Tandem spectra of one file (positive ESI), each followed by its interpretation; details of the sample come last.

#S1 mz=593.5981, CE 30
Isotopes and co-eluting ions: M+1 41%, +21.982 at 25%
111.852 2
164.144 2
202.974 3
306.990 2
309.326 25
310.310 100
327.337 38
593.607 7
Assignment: Composition C38H77N2O2+; not identified further. Class: Fatty Acyls. Estimated probability 1.00. It comes off at 1080 s.
Annotated peaks: 327.337 = C20H43N2O+; 310.310 = C20H40NO+; 309.326 = C20H41N2+

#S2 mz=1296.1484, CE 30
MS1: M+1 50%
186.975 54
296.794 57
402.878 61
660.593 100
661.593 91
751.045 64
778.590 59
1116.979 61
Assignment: No confident match or formula. It comes off at 1071 s.

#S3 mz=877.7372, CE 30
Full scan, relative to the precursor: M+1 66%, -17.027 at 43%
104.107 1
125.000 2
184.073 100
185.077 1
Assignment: Composition C49H102N2O8P+; not identified further. Estimated probability 0.97. It comes off at 1074 s.
Annotated peaks: 184.073 = C5H15NO4P+

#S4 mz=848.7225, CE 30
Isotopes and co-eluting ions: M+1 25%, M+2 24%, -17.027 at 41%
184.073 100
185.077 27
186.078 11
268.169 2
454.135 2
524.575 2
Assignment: Unassigned. It comes off at 1080 s.

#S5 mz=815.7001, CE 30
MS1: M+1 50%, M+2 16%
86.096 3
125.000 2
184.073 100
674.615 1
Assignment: Lipid SM 42:1;O2 (C47H95N2O6P, [M+H]+); chains and positions are not fixed. Estimated probability 0.92. It comes off at 1072 s.
Annotated peaks: 184.073 = C5H15NO4P+

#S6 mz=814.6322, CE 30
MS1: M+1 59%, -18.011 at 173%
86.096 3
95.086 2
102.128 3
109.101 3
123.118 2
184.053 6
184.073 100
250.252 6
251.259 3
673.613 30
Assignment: Composition C46H89NO8P+; not identified further. Class: Glycerophospholipids. Estimated probability 0.97. It comes off at 1073 s.
Annotated peaks: 673.613 = C44H81O4+; 250.252 = C17H32N+; 184.073 = C5H15NO4P+

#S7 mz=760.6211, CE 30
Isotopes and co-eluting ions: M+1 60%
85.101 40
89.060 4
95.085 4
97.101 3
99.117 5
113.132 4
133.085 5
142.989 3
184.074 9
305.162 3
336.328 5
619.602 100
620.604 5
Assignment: Composition C43H87NO7P+; not identified further. Class: Glycerophospholipids. Estimated probability 0.97. It comes off at 1073 s.
Annotated peaks: 619.602 = C41H79O3+; 184.074 = C5H15NO4P+; 113.132 = C8H17+; 99.117 = C7H15+; 95.085 = C7H11+; 85.101 = C6H13+

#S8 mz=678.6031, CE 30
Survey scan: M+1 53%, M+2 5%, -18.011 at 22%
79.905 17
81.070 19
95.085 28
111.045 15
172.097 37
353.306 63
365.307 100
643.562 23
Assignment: Composition C42H80NO5+; not identified further. Estimated probability 1.00. It comes off at 1080 s.
Annotated peaks: 365.307 = C26H39N+•; 172.097 = C8H14NO3+; 95.085 = C7H11+; 81.070 = C6H9+

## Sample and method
Sample origin: Caenorhabditis elegans
Mass spectrometer: Thermo Orbitrap ID-X Tribrid
Genotype: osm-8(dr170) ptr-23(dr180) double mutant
Material: whole worms (day 1 adults)
Time: day 1 adult
Medium: NGM plates with OP50, 51 mM NaCl
Method: positive mode lipidomics, C18
Sample metadata: sample source: C.Elegans tissue
Project: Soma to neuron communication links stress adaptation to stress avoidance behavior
